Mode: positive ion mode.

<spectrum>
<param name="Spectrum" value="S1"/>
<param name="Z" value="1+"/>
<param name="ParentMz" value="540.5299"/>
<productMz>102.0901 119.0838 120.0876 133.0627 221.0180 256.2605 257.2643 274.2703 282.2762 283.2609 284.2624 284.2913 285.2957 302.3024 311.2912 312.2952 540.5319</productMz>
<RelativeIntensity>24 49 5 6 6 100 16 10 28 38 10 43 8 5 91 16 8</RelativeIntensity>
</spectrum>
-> The ion is C34H70NO3+. RT = 1.0 min Energy setting: 41.
Fragment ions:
102.0901 C5H12NO+
119.0838 C9H11+
256.2605 C16H34NO+
274.2703 C16H36NO2+
282.2762 C18H36NO+
283.2609 C18H35O2+
284.2913 C18H38NO+
302.3024 C18H40NO2+
311.2912 C20H39O2+
540.5319 precursor

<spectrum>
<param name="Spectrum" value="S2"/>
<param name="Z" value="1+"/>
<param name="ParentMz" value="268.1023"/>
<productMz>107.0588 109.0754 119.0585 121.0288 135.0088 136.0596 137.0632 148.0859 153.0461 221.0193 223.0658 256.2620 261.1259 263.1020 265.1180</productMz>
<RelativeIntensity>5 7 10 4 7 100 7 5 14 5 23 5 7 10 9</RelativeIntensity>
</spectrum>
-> The ion is C10H14N5O4+. RT = 3.7 min Energy setting: 19.
Chance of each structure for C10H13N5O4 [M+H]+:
Adenosine, Nc1ncnc2c1ncn2C1OC(CO)C(O)C1O 0.10
2-(hydroxymethyl)-5-(2-imino-1H-purin-9-yl)oxolane-3,4-diol, N=c1nc2c(c[nH]1)ncn2C1OC(CO)C(O)C1O 0.05
not listed 0.85
Fragment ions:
107.0588 C6H7N2+
109.0754 C6H9N2+
119.0585 C7H7N2+
136.0596 C4H10NO4+
148.0859 C8H10N3+

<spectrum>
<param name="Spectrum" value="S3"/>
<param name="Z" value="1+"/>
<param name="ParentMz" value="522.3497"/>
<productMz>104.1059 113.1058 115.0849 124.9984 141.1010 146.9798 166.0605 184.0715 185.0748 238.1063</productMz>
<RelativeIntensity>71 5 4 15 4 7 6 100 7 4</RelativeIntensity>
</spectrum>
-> The ion is C26H53NO7P+. RT = 4.6 min Energy setting: 39.
Fragment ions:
104.1059 C5H14NO+
124.9984 C2H6O4P+
166.0605 C5H13NO3P+
184.0715 C5H15NO4P+
238.1063 C12H16NO4+

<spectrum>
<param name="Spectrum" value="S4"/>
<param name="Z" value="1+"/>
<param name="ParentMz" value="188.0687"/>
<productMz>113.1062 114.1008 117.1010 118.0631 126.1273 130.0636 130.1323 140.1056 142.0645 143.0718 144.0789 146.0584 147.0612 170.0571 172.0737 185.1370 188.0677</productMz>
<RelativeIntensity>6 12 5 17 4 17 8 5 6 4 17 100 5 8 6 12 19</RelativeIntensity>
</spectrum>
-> The ion is C11H10NO2+. RT = 4.6 min Energy setting: 13.
Fragment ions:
130.0636 C9H8N+ (C2H2O2 lost)
142.0645 C10H8N+ (CH2O2 lost)
144.0789 C10H10N+ (CO2 lost)
146.0584 C9H8NO+ (C2H2O lost)
188.0677 precursor

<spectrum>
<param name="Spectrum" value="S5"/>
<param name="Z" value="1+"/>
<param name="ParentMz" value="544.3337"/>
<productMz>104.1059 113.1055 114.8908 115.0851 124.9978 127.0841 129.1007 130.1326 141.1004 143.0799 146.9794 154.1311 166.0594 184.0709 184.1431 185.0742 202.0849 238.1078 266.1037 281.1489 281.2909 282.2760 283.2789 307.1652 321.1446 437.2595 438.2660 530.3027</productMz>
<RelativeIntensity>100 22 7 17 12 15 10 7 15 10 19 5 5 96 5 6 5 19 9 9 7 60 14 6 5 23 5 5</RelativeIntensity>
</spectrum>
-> The ion is C26H52NNaO7P+. Another ion of the same compound would help confirm this. RT = 4.6 min Energy setting: 41.
Fragment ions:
104.1059 C5H14NO+
202.0849 C12H12NO2+
282.2760 C18H36NO+
307.1652 C14H28O5P+
321.1446 C14H26O6P+
437.2595 C19H43NaO7P+

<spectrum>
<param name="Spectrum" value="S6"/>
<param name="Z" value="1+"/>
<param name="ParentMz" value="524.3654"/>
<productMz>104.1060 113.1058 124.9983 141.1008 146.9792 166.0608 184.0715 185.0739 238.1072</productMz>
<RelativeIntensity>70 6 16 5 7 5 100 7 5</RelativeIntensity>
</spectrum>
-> The ion is C26H55NO7P+. Likely class: Glycerophospholipids. RT = 4.6 min Energy setting: 39.
Fragment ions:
104.1060 C5H14NO+
124.9983 C2H6O4P+
166.0608 C5H13NO3P+
184.0715 C5H15NO4P+

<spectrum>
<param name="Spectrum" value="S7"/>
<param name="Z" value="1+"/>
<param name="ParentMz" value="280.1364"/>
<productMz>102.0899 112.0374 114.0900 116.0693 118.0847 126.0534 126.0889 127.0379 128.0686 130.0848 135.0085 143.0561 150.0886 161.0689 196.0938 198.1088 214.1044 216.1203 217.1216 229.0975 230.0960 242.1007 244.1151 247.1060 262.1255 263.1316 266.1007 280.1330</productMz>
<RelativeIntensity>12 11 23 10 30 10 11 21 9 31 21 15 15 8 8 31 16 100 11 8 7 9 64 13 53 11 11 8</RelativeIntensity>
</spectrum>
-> C11H22NO7+; most likely C11H21NO7 as [M+H]+. No structure assigned. RT = 7.2 min Energy setting: 20.
Chance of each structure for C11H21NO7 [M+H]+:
CC(C)C(NCC(=O)C(O)C(O)C(O)CO)C(=O)O 0.22
N-(1-Deoxy-1-fructosyl)valine, CC(C)C(NCC1(O)OC(CO)C(O)C1O)C(=O)O 0.20
N-(1-deoxy-fructopyranos-1-yl)-valine betaine, CC(C)C(NCC1(O)OCC(O)C(O)C1O)C(=O)O 0.19
CC(C)C(NC(C=O)C(O)C(O)C(O)CO)C(=O)O 0.08
not listed 0.31
Fragment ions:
102.0899 C5H12NO+
112.0374 C5H6NO2+
114.0900 C6H12NO+
116.0693 C5H10NO2+
118.0847 C5H12NO2+
126.0534 C6H8NO2+
127.0379 C6H7O3+
128.0686 C6H10NO2+
130.0848 C6H12NO2+
214.1044 C10H16NO4+ (CH6O3 lost)
216.1203 C10H18NO4+ (CH2O2 + H2O lost)
244.1151 C11H18NO5+ (2 H2O lost)
262.1255 C11H20NO6+ (H2O lost)

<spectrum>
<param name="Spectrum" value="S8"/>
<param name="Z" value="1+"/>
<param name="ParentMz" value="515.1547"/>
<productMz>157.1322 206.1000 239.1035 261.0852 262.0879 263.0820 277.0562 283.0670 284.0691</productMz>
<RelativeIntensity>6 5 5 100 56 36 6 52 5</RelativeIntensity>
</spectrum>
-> The ion is C16H36KN4O8S2+. Another ion of the same compound would help confirm this. RT = 7.7 min Energy setting: 39.
Fragment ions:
157.1322 C8H17N2O+
206.1000 C8H16NO5+
262.0879 C14H16NO2S+

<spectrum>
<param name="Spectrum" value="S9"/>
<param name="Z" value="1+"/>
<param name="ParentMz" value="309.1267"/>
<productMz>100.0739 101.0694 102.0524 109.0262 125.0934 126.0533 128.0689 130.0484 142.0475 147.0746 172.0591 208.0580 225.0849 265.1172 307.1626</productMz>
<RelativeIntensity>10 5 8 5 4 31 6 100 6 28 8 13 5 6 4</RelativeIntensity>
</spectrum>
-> C11H21N2O8+; most likely C11H20N2O8 as [M+H]+. No structure assigned. RT = 12.4 min Energy setting: 22.
Chance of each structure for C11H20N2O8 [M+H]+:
NC(=O)CCC(NC1OC(CO)C(O)C(O)C1O)C(=O)O 0.18
NC(=O)CCC(NC(C=O)C(O)C(O)C(O)CO)C(=O)O (in silico) 0.03
not listed 0.79
Fragment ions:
100.0739 C5H10NO+
101.0694 C4H9N2O+
126.0533 C6H8NO2+
128.0689 C6H10NO2+
130.0484 C5H8NO3+
147.0746 C5H11N2O3+
172.0591 C7H10NO4+
208.0580 C10H10NO4+
225.0849 C10H13N2O4+ (CH8O4 lost)

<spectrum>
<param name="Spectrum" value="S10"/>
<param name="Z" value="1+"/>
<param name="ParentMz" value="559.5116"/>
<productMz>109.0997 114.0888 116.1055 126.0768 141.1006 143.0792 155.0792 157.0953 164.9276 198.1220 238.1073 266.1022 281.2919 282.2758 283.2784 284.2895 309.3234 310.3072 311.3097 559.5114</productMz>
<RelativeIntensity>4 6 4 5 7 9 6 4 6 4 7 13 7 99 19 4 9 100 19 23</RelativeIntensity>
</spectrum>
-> C34H68N2NaO2+; most likely C34H68N2O2 as [M+Na]+. No structure assigned. Another ion of the same compound would help confirm this. RT = 16.9 min Energy setting: 42.3.
Fragment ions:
109.0997 C8H13+
116.1055 C6H14NO+
141.1006 C7H13N2O+
157.0953 C7H13N2O2+
281.2919 C18H37N2+
282.2758 C18H36NO+
309.3234 C20H41N2+
310.3072 C20H40NO+
559.5114 precursor

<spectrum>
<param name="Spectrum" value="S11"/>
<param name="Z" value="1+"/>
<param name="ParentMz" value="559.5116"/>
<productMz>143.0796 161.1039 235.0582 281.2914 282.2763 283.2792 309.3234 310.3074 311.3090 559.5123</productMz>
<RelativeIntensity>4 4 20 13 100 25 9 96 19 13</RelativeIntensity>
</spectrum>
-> C34H68N2NaO2+; most likely C34H68N2O2 as [M+Na]+. No structure assigned. Another ion of the same compound would help confirm this. RT = 19.4 min Energy setting: 42.3.
Fragment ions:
143.0796 C6H11N2O2+
161.1039 C8H14N2Na+
281.2914 C18H37N2+
282.2763 C18H36NO+
309.3234 C20H41N2+
310.3074 C20H40NO+
559.5123 precursor

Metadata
Sample origin: Homo sapiens
Mass spectrometer: Agilent 6550 QTOF
Method: HILIC positive mode
Material: follicular fluid
Run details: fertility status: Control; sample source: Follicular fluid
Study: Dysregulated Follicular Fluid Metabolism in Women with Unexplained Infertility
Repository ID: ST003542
